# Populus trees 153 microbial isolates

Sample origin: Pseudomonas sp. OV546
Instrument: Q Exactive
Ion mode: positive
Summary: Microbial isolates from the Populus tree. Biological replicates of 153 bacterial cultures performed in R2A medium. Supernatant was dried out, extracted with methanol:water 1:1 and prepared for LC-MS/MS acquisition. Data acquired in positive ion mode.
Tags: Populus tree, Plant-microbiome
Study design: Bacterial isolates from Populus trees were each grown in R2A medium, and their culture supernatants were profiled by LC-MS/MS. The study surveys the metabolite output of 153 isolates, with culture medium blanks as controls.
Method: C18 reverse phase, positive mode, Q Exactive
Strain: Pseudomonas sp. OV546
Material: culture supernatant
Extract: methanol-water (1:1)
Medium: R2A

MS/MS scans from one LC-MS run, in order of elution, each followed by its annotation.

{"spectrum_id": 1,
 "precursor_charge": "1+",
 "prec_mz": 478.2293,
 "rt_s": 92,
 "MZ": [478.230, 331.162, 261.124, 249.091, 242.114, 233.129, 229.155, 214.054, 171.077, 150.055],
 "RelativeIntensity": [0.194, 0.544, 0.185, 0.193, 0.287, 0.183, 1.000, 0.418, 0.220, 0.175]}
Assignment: C22H32N5O7+; most likely C22H31N5O7 as [M+H]+. No structure assigned.
Annotated peaks: 478.230 = C22H32N5O7+ precursor; 331.162 = C13H23N4O6+; 261.124 = C14H17N2O3+; 249.091 = C17H13O2+; 242.114 = C10H16N3O4+; 233.129 = C13H17N2O2+; 229.155 = C11H21N2O3+; 171.077 = C7H11N2O3+; 150.055 = C8H8NO2+

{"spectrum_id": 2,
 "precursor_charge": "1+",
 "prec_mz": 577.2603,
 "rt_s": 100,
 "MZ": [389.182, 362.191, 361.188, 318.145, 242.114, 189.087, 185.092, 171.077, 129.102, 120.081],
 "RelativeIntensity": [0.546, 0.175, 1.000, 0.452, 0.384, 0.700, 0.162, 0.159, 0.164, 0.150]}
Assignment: C26H37N6O9+; most likely C26H36N6O9 as [M+H]+. No structure assigned.
Annotated peaks: 361.188 = C18H25N4O4+; 318.145 = C16H20N3O4+; 242.114 = C10H16N3O4+; 189.087 = C7H13N2O4+; 185.092 = C8H13N2O3+; 171.077 = C7H11N2O3+; 120.081 = C8H10N+

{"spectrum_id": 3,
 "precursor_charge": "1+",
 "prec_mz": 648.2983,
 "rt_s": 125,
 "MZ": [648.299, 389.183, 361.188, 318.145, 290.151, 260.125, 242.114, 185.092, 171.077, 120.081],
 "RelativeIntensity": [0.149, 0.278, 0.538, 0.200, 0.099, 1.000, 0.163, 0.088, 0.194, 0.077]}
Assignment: C29H42N7O10+; most likely C29H41N7O10 as [M+H]+. No structure assigned. Likely class: Polypeptides.
Annotated peaks: 648.299 = C29H42N7O10+ precursor; 361.188 = C18H25N4O4+; 290.151 = C15H20N3O3+; 260.125 = C10H18N3O5+; 242.114 = C10H16N3O4+; 185.092 = C8H13N2O3+; 171.077 = C7H11N2O3+; 120.081 = C8H10N+

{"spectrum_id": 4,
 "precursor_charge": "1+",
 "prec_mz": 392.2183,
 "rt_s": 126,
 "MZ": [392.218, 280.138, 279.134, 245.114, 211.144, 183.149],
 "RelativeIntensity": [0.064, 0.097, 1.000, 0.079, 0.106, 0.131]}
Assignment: Ion formula C20H30N3O5+; adduct and structure open. Likely class: Carboxylic acids and derivatives. Possibly formed in the source.
Annotated peaks: 392.218 = C20H30N3O5+ precursor; 279.134 = C14H19N2O4+; 245.114 = C10H17N2O5+; 211.144 = C11H19N2O2+; 183.149 = C10H19N2O+

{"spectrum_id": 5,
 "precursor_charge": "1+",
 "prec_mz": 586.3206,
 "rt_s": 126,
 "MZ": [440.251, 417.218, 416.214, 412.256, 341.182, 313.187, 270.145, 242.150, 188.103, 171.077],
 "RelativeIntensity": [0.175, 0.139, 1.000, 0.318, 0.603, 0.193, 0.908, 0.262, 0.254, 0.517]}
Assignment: C25H44N7O9+; most likely C25H43N7O9 as [M+H]+. No structure assigned.
Annotated peaks: 440.251 = C20H34N5O6+; 416.214 = C17H30N5O7+; 341.182 = C15H25N4O5+; 313.187 = C14H25N4O4+; 270.145 = C12H20N3O4+; 242.150 = C11H20N3O3+; 188.103 = C7H14N3O3+; 171.077 = C7H11N2O3+

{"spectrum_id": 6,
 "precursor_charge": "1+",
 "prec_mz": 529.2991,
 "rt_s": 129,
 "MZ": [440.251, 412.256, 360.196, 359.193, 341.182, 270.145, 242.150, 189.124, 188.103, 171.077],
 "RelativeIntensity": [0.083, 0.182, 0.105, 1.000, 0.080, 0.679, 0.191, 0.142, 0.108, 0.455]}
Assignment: C23H41N6O8+; most likely C23H40N6O8 as [M+H]+. No structure assigned.
Annotated peaks: 440.251 = C20H34N5O6+ (loss of C3H7NO2); 412.256 = C19H34N5O5+; 359.193 = C15H27N4O6+; 341.182 = C15H25N4O5+; 270.145 = C12H20N3O4+; 242.150 = C11H20N3O3+; 189.124 = C8H17N2O3+; 188.103 = C7H14N3O3+; 171.077 = C7H11N2O3+

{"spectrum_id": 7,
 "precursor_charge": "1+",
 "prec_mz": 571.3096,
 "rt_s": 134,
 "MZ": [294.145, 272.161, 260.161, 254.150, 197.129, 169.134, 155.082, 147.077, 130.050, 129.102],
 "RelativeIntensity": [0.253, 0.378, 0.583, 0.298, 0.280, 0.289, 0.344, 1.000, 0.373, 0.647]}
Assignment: C25H43N6O9+; most likely C25H42N6O9 as [M+H]+. No structure assigned.
Annotated peaks: 294.145 = C14H20N3O4+; 272.161 = C12H22N3O4+; 260.161 = C11H22N3O4+; 254.150 = C12H20N3O3+; 197.129 = C10H17N2O2+; 169.134 = C9H17N2O+; 155.082 = C7H11N2O2+; 147.077 = C5H11N2O3+; 130.050 = C5H8NO3+

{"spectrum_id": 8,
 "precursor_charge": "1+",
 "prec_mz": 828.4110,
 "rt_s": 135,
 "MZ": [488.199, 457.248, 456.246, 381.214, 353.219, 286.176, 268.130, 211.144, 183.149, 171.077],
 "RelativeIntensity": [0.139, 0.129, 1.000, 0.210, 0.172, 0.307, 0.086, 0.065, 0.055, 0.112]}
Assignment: Unassigned.

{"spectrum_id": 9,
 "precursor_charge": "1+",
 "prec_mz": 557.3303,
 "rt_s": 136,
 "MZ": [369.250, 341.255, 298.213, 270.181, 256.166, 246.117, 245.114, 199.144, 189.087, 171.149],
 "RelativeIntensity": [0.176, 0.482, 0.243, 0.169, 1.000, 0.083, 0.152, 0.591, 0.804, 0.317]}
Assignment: C25H45N6O8+; most likely C25H44N6O8 as [M+H]+. No structure assigned.
Annotated peaks: 369.250 = C18H33N4O4+; 341.255 = C17H33N4O3+; 298.213 = C15H28N3O3+; 270.181 = C13H24N3O3+; 256.166 = C12H22N3O3+; 245.114 = C10H17N2O5+; 199.144 = C10H19N2O2+; 189.087 = C7H13N2O4+; 171.149 = C9H19N2O+

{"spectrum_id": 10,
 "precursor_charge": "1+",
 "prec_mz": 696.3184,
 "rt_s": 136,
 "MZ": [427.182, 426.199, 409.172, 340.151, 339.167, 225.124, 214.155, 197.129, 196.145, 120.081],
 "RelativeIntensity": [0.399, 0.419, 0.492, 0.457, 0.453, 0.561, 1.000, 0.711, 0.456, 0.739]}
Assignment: C30H46N7O12+; most likely C30H45N7O12 as [M+H]+. No structure assigned. Likely class: Polypeptides.
Annotated peaks: 339.167 = C15H23N4O5+; 225.124 = C11H17N2O3+; 214.155 = C10H20N3O2+; 197.129 = C10H17N2O2+; 196.145 = C10H18N3O+; 120.081 = C8H10N+

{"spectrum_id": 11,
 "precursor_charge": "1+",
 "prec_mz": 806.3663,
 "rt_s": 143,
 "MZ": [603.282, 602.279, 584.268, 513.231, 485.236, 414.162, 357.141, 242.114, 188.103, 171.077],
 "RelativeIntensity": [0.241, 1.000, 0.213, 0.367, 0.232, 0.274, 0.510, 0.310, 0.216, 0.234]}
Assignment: Unknown.

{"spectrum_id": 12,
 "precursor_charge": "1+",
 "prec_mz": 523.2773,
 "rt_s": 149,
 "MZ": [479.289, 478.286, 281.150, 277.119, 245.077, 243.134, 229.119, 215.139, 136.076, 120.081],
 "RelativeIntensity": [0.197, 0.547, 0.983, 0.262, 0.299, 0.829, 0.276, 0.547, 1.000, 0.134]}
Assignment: C25H39N4O8+; most likely C25H38N4O8 as [M+H]+. No structure assigned.
Annotated peaks: 281.150 = C14H21N2O4+; 277.119 = C14H17N2O4+; 245.077 = C9H13N2O6+; 243.134 = C11H19N2O4+; 229.119 = C10H17N2O4+; 215.139 = C10H19N2O3+; 136.076 = C8H10NO+; 120.081 = C8H10N+

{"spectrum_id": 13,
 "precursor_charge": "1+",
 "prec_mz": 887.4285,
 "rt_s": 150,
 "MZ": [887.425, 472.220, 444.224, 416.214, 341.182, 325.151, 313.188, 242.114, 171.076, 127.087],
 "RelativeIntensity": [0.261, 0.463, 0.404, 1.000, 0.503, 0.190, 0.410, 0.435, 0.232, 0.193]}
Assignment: C40H59N10O13+; most likely C40H58N10O13 as [M+H]+. No structure assigned.
Annotated peaks: 887.425 = C40H59N10O13+ precursor; 242.114 = C10H16N3O4+; 171.076 = C7H11N2O3+; 127.087 = C6H11N2O+

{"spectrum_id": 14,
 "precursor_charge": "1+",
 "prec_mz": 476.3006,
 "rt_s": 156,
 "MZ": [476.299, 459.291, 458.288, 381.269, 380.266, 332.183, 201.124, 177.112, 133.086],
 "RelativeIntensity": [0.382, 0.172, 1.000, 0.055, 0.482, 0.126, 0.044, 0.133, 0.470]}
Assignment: No confident match or formula.

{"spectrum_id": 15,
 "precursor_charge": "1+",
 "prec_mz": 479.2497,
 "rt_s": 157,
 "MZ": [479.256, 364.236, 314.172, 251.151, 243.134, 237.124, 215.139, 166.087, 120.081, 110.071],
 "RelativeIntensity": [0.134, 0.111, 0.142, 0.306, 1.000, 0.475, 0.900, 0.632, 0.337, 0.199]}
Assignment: C23H35N4O7+; most likely C23H34N4O7 as [M+H]+. No structure assigned.
Annotated peaks: 479.256 = C23H35N4O7+ precursor; 364.236 = C20H32N2O4+•; 314.172 = C14H24N3O5+; 251.151 = C12H19N4O2+; 243.134 = C11H19N2O4+; 237.124 = C12H17N2O3+; 215.139 = C10H19N2O3+; 166.087 = C9H12NO2+; 120.081 = C8H10N+; 110.071 = C5H8N3+

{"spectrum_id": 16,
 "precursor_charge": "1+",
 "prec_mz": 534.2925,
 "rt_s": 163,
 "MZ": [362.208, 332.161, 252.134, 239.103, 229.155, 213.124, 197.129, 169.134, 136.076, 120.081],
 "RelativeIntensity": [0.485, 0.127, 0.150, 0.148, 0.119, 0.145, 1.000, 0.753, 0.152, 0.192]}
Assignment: C26H40N5O7+; most likely C26H39N5O7 as [M+H]+. No structure assigned.
Annotated peaks: 362.208 = C19H28N3O4+; 332.161 = C17H22N3O4+; 252.134 = C12H18N3O3+; 239.103 = C11H15N2O4+; 229.155 = C11H21N2O3+; 213.124 = C10H17N2O3+; 197.129 = C10H17N2O2+; 169.134 = C9H17N2O+; 136.076 = C8H10NO+; 120.081 = C8H10N+

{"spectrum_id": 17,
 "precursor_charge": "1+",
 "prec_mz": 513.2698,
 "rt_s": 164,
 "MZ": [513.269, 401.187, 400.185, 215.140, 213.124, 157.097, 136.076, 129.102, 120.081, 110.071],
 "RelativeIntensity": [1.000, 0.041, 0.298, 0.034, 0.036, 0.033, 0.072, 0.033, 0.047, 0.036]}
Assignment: C25H38N4NaO6+; most likely C25H38N4O6 as [M+Na]+. No structure assigned.
Annotated peaks: 513.269 = C25H38N4NaO6+ precursor; 400.185 = C19H27N3NaO5+; 215.140 = C10H19N2O3+; 213.124 = C10H17N2O3+; 157.097 = C7H13N2O2+; 136.076 = C8H10NO+; 120.081 = C8H10N+; 110.071 = C5H8N3+

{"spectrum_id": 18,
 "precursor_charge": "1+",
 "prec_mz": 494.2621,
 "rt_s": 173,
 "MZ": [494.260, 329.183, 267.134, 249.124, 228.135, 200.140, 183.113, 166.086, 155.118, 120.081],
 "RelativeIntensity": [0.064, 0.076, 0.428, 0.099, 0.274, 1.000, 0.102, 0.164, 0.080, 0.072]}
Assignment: C23H36N5O7+; most likely C23H35N5O7 as [M+H]+. No structure assigned. Likely class: Polypeptides.
Annotated peaks: 494.260 = C23H36N5O7+ precursor; 329.183 = C14H25N4O5+; 267.134 = C13H19N2O4+; 249.124 = C13H17N2O3+; 228.135 = C10H18N3O3+; 200.140 = C9H18N3O2+; 183.113 = C9H15N2O2+; 166.086 = C9H12NO2+; 155.118 = C8H15N2O+; 120.081 = C8H10N+

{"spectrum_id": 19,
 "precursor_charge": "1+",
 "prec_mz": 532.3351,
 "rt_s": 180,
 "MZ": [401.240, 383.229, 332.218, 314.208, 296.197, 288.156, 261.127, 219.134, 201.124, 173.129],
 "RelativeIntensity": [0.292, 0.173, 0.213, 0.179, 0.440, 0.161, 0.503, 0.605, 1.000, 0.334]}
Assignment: C24H46N5O8+; most likely C24H45N5O8 as [M+H]+. No structure assigned.
Annotated peaks: 401.240 = C18H33N4O6+; 383.229 = C18H31N4O5+; 332.218 = C15H30N3O5+; 314.208 = C15H28N3O4+; 296.197 = C15H26N3O3+; 288.156 = C12H22N3O5+; 261.127 = C19H17O+; 219.134 = C9H19N2O4+; 201.124 = C9H17N2O3+; 173.129 = C8H17N2O2+

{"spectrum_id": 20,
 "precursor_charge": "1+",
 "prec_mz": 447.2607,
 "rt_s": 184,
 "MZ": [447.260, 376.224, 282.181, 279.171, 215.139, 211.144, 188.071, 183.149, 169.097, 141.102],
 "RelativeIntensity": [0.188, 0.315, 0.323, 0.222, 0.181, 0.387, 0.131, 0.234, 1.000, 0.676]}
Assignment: C23H35N4O5+; most likely C23H34N4O5 as [M+H]+. No structure assigned.
Chance of each structure for C23H34N4O5 [M+H]+: CC(C)CC(NC(=O)C1CCCN1C(=O)C(C)N)C(=O)NC(Cc1ccccc1)C(=O)O (in silico) 0.07; CCC(C)C(NC(=O)C1CCCN1C(=O)C(C)N)C(=O)NC(Cc1ccccc1)C(=O)O (in silico) 0.03; none of these 0.90
Annotated peaks: 447.260 = C23H35N4O5+ precursor; 376.224 = C20H30N3O4+ (loss of C3H5NO); 282.181 = C14H24N3O3+; 279.171 = C15H23N2O3+; 215.139 = C10H19N2O3+; 211.144 = C11H19N2O2+; 188.071 = C11H10NO2+; 183.149 = C10H19N2O+; 169.097 = C8H13N2O2+; 141.102 = C7H13N2O+

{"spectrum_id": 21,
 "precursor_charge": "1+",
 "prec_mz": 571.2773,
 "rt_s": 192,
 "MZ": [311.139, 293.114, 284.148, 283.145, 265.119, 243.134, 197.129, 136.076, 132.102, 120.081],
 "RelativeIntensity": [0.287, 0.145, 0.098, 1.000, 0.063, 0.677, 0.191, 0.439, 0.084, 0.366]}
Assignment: C29H39N4O8+; most likely C29H38N4O8 as [M+H]+. No structure assigned. Likely class: Polypeptides.
Chance of each structure for C29H38N4O8 [M+H]+: CC(C)CC(NC(=O)C(CCC(=O)O)NC(=O)C(Cc1ccc(O)cc1)NC(=O)C(N)Cc1ccccc1)C(=O)O (in silico) 0.07; CCC(C)C(NC(=O)C(CCC(=O)O)NC(=O)C(Cc1ccc(O)cc1)NC(=O)C(N)Cc1ccccc1)C(=O)O (in silico) 0.06; none of these 0.87
Annotated peaks: 311.139 = C18H19N2O3+; 293.114 = C14H17N2O5+; 283.145 = C17H19N2O2+; 265.119 = C13H17N2O4+; 243.134 = C11H19N2O4+; 197.129 = C10H17N2O2+; 136.076 = C8H10NO+; 132.102 = C6H14NO2+; 120.081 = C8H10N+

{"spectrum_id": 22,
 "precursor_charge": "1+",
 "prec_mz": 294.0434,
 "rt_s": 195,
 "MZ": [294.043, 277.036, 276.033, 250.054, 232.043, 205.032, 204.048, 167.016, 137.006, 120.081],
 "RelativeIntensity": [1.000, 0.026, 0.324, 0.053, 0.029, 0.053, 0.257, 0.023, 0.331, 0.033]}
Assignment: Formula only (level 4): C13H11NO5S, [M+H]+.
Annotated peaks: 294.043 = C13H12NO5S+ precursor; 276.033 = C13H10NO4S+ (loss of H2O); 250.054 = C12H12NO3S+ (loss of CO2); 232.043 = C12H10NO2S+ (loss of CH2O3); 205.032 = C11H9O2S+ (loss of C2H3NO3); 204.048 = C11H10NOS+ (loss of C2H2O4); 167.016 = C8H7O2S+; 137.006 = C7H5OS+

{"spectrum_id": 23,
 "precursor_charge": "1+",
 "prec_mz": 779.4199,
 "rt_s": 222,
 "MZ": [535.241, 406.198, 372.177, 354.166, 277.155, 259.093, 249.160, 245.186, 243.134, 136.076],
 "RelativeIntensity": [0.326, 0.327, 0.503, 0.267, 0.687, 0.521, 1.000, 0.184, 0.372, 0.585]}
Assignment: C37H59N6O12+; most likely C37H58N6O12 as [M+H]+. No structure assigned.
Annotated peaks: 535.241 = C25H35N4O9+; 406.198 = C20H28N3O6+; 372.177 = C16H26N3O7+; 354.166 = C16H24N3O6+; 277.155 = C15H21N2O3+; 259.093 = C10H15N2O6+; 249.160 = C14H21N2O2+; 245.186 = C12H25N2O3+; 243.134 = C11H19N2O4+; 136.076 = C8H10NO+

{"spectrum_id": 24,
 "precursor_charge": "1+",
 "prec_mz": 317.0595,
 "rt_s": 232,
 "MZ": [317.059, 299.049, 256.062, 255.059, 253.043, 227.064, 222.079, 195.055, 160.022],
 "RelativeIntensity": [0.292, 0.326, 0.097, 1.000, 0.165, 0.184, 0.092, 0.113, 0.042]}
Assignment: C15H13N2O4S+; most likely C15H12N2O4S as [M+H]+. No structure assigned.
Annotated peaks: 317.059 = C15H13N2O4S+ precursor; 299.049 = C15H11N2O3S+ (loss of H2O); 255.059 = C14H11N2OS+ (loss of CH2O3); 253.043 = C14H9N2OS+ (loss of CH2O2 + H2O); 227.064 = C13H11N2S+ (loss of C2H2O4); 195.055 = C12H7N2O+; 160.022 = C9H6NS+

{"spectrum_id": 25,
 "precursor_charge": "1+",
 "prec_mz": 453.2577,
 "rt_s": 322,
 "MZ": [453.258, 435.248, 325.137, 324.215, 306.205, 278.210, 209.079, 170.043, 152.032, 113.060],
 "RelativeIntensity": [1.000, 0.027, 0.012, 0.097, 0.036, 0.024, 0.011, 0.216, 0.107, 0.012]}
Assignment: C21H38N2NaO7+; most likely C21H38N2O7 as [M+Na]+. No structure assigned.
Chance of each structure for C21H38N2O7 [M+Na]+: CCCCCCCC(O)CC(=O)NC(CC(C)C)C(=O)NC(CCC(=O)O)C(=O)O (in silico) 0.10; CCCCCCCC(O)CC(=O)NC(C(=O)NC(CCC(=O)O)C(=O)O)C(C)CC (in silico) 0.05; none of these 0.85
Annotated peaks: 453.258 = C21H38N2NaO7+ precursor; 435.248 = C21H36N2NaO6+ (loss of H2O); 325.137 = C13H22N2NaO6+; 324.215 = C16H31NNaO4+; 306.205 = C16H29NNaO3+; 278.210 = C15H29NNaO2+; 209.079 = C9H14NaO4+; 170.043 = C5H9NNaO4+; 152.032 = C5H7NNaO3+; 113.060 = C6H9O2+

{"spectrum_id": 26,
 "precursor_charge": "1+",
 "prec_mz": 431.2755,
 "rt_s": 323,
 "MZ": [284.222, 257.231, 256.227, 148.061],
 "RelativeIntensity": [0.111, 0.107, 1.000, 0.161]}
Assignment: C21H39N2O7+; most likely C21H38N2O7 as [M+H]+. No structure assigned.
Chance of each structure for C21H38N2O7 [M+H]+: CCCCCCCC(O)CC(=O)NC(CC(C)C)C(=O)NC(CCC(=O)O)C(=O)O (in silico) 0.09; CCCCCCCC(O)CC(=O)NC(C(=O)NC(CCC(=O)O)C(=O)O)C(C)CC (in silico) 0.06; none of these 0.85
Annotated peaks: 284.222 = C16H30NO3+; 256.227 = C15H30NO2+; 148.061 = C5H10NO4+

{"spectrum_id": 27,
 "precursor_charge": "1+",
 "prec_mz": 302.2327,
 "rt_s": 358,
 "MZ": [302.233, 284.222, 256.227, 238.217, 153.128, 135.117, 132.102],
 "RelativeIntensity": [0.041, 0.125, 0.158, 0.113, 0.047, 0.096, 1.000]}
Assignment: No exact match. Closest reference: 3-hydroxydecanoyl alanine, CCCCCCCC(O)CC(=O)NC(C)C(=O)O ([M+H]+ 260.1856), shifted by +42.0470 (+C3H6). Formula C16H31NO4, [M+H]+. The formula is firmer than the structure.
Annotated peaks: 302.233 = C16H32NO4+ precursor; 284.222 = C16H30NO3+ (loss of H2O); 256.227 = C15H30NO2+ (loss of CH2O2); 238.217 = C15H28NO+ (loss of CH2O2 + H2O); 153.128 = C10H17O+; 135.117 = C10H15+; 132.102 = C6H14NO2+

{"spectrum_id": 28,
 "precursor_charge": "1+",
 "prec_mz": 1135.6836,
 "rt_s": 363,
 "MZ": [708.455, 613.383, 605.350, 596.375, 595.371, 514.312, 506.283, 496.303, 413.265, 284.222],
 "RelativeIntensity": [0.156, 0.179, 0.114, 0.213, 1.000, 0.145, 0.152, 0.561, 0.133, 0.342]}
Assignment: Unknown.

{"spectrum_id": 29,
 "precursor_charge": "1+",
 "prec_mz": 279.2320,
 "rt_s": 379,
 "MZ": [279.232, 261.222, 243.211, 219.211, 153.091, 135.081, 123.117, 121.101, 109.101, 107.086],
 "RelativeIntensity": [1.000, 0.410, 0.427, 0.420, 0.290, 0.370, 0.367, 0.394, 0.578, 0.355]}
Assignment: Ion formula C18H31O2+; adduct and structure open.
Annotated peaks: 279.232 = C18H31O2+ precursor; 261.222 = C18H29O+ (loss of H2O); 243.211 = C18H27+ (loss of 2 H2O); 219.211 = C16H27+ (loss of C2H4O2); 153.091 = C9H13O2+; 135.081 = C9H11O+; 123.117 = C9H15+; 121.101 = C9H13+; 109.101 = C8H13+; 107.086 = C8H11+

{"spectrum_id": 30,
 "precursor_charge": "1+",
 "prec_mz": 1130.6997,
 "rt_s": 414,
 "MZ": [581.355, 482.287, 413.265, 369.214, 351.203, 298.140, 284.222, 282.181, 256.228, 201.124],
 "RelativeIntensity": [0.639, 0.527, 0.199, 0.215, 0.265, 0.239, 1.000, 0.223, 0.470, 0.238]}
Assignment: Not annotated.

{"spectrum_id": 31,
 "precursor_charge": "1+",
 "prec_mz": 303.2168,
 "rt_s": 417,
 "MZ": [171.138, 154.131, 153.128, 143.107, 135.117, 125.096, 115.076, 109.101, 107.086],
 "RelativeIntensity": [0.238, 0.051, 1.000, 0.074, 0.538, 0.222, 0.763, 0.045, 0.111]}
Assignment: C16H31O5+; most likely C16H30O5 as [M+H]+. No structure assigned.
Chance of each structure for C16H30O5 [M+H]+: 3-(3-hydroxydecanoyloxy)hexanoic acid, CCCCCCCC(O)CC(=O)OC(CCC)CC(=O)O 0.13; 3-(3-hydroxyhexanoyloxy)decanoic acid, CCCCCCCC(CC(=O)O)OC(=O)CC(O)CCC 0.05; none of these 0.82
Annotated peaks: 171.138 = C10H19O2+; 153.128 = C10H17O+; 143.107 = C8H15O2+; 135.117 = C10H15+; 125.096 = C8H13O+; 115.076 = C6H11O2+; 109.101 = C8H13+; 107.086 = C8H11+

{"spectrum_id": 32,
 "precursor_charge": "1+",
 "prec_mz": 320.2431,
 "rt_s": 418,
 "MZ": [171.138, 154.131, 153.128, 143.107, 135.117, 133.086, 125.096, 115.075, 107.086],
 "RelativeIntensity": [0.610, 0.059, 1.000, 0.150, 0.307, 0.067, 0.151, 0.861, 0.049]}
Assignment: C16H34NO5+; most likely C16H30O5 as [M+NH4]+. No structure assigned.
Chance of each structure for C16H30O5 [M+NH4]+: 3-(3-hydroxydecanoyloxy)hexanoic acid, CCCCCCCC(O)CC(=O)OC(CCC)CC(=O)O 0.18; 3-(3-hydroxyhexanoyloxy)decanoic acid, CCCCCCCC(CC(=O)O)OC(=O)CC(O)CCC 0.10; CC(CCCCCCCC(=O)O)OC1CCC(O)C(C)O1 (in silico) 0.03; none of these 0.69
Annotated peaks: 171.138 = C10H19O2+; 153.128 = C10H17O+; 143.107 = C8H15O2+; 135.117 = C10H15+; 133.086 = C6H13O3+; 125.096 = C8H13O+; 115.075 = C6H11O2+; 107.086 = C8H11+
